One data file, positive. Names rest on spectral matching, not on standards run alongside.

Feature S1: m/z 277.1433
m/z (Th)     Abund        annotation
97.065       4            C6H9O+
107.086      26           C8H11+
135.080      25           C9H11O+
159.080      5            C11H11O+
163.076      100          C10H11O2+
164.079      4
171.117      4            C13H15+
181.086      29           C10H13O3+ (C6H8O lost)
213.127      6            C15H17O+ (CH2O2 + H2O lost)
217.123      5            C14H17O2+ (C2H4O2 lost)
219.102      6            C13H15O3+ (C3H6O lost)
241.122      6            C16H17O2+ (2 H2O lost)
259.133      6            C16H19O3+ (H2O lost)
277.144      16           C16H21O4+ precursor
Call: Composition C16H21O4+; not identified further. Estimated probability 1.00. RT 3.1 min.

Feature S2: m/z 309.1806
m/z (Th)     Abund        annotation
55.055       16           C4H7+
83.086       39           C6H11+
126.091      100          C7H12NO+
138.092      4            C8H12NO+
166.086      29           C9H12NO2+
291.170      47           C16H23N2O3+ (H2O lost)
309.181      6            C16H25N2O4+ precursor
Call: Ion formula probably C16H25N2O4+. This ion alone may not settle the call. Estimated probability 0.60. RT 3.1 min.

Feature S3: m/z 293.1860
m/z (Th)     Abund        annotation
83.086       4            C6H11+
108.081      34           C7H10N+
126.091      8            C7H12NO+
150.092      14           C9H12NO+
168.102      100          C9H14NO2+
275.175      5            C16H23N2O2+ (H2O lost)
293.186      6            C16H25N2O3+ precursor
Call: Composition C16H25N2O3+; not identified further. Estimated probability 0.98. RT 3.1 min.

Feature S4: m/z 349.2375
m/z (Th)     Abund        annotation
81.070       5            C6H9+
91.054       4            C7H7+
95.086       5            C7H11+
105.070      12           C8H9+
119.086      4            C9H11+
147.117      31           C11H15+
175.113      5            C12H15O+
193.123      100          C12H17O2+
224.129      5
285.185      5            C19H25O2+ (C2H8O2 lost)
301.215      4            C20H29O2+ (CH4O2 lost)
313.217      5            C21H29O2+ (2 H2O lost)
331.190      5
331.227      5            C21H31O3+ (H2O lost)
349.238      56           C21H33O4+ precursor
Call: Ion formula probably C21H33O4+. Estimated probability 0.83. RT 3.1 min.

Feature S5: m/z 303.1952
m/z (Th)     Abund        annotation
93.070       6            C7H9+
95.086       10           C7H11+
105.070      3            C8H9+
107.085      3            C8H11+
109.101      5            C8H13+
119.086      5            C9H11+
121.101      26           C9H13+
123.117      3            C9H15+
124.076      3
131.086      2            C10H11+
133.101      7            C10H13+
137.096      21           C9H13O+
138.091      2
139.112      9            C9H15O+
147.117      6            C11H15+
149.097      7            C10H13O+
157.101      5            C12H13+
163.112      7            C11H15O+
167.108      5
173.133      3            C13H17+
180.102      22
183.117      5            C14H15+
223.085      7
239.180      7            C18H23+ (CH2O2 + H2O lost)
257.190      34           C18H25O+ (CH2O2 lost)
258.192      2
285.185      6            C19H25O2+ (H2O lost)
303.196      100          C19H27O3+ precursor
Call: Composition C19H27O3+; not identified further. Estimated probability 0.99. RT 3.1 min.
Structure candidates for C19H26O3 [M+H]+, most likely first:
CC12CCCC3(OC1=O)C2CCC12CC(=O)C(CCC13C)C2: 10%
CC1(C(=O)O)CCCC2(C)C3=CCC4CC3(CCC12)CC4=O: 10%
Allethrin, C=CCC1=C(C)C(OC(=O)C2C(C=C(C)C)C2(C)C)CC1=O: 7%
CC12CCCC3(COC1=O)C1CCC4CC1(CCC23)CC4=O: 4%
not listed: 69%

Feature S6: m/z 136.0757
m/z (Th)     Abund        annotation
53.039       4            C4H5+ (C4H5NO lost)
65.039       1            C5H5+ (C3H5NO lost)
67.055       2            C5H7+ (C3H3NO lost)
79.055       2            C6H7+ (C2H3NO lost)
80.050       1            C5H6N+ (C3H4O lost)
81.070       2            C6H9+ (C2HNO lost)
91.054       12           C7H7+ (CH3NO lost)
93.070       11           C7H9+ (HNCO lost)
95.049       3            C6H7O+ (C2H3N lost)
107.086      2
108.081      5            C7H10N+ (CO lost)
109.065      1            C7H9O+ (HCN lost)
111.968      1
126.055      5
136.076      100          C8H10NO+ precursor
Call: Composition C8H10NO+; not identified further. Estimated probability 1.00. RT 3.1 min.

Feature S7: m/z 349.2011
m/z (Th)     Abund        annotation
95.086       13           C7H11+
107.086      5            C8H11+
169.102      5            C13H13+
215.179      4            C16H23+
225.164      24           C17H21+
243.175      44           C17H23O+
271.169      12           C18H23O2+ (C2H6O3 lost)
285.186      4            C19H25O2+ (CH2O2 + H2O lost)
289.180      100          C18H25O3+ (C2H4O2 lost)
290.184      11
331.191      10           C20H27O4+ (H2O lost)
331.227      10
349.199      20           C20H29O5+ precursor
Call: Composition C20H29O5+; not identified further. Estimated probability 1.00. RT 3.2 min.

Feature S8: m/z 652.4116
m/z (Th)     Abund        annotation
87.044       12           C4H7O2+
89.060       100          C4H9O2+
133.086      57           C6H13O3+
177.113      13
Call: Formula C28H58O15, ion [M+NH4]+. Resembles HO-PEG14-OH (OCCOCCOCCOCCOCCOCCOCCOCCOCCOCCOCCOCCOCCOCCO) but not peak for peak; possibly an isomer. RT 3.1 min.

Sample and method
Organism or sample type: Rattus norvegicus
MS platform: Q Exactive
Preparation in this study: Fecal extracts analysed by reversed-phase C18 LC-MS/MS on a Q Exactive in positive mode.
This injection: treatment: prebiotic diet; setting: normal light-dark cycle; material: feces
Data set: ONR Primary - Rat - fecal
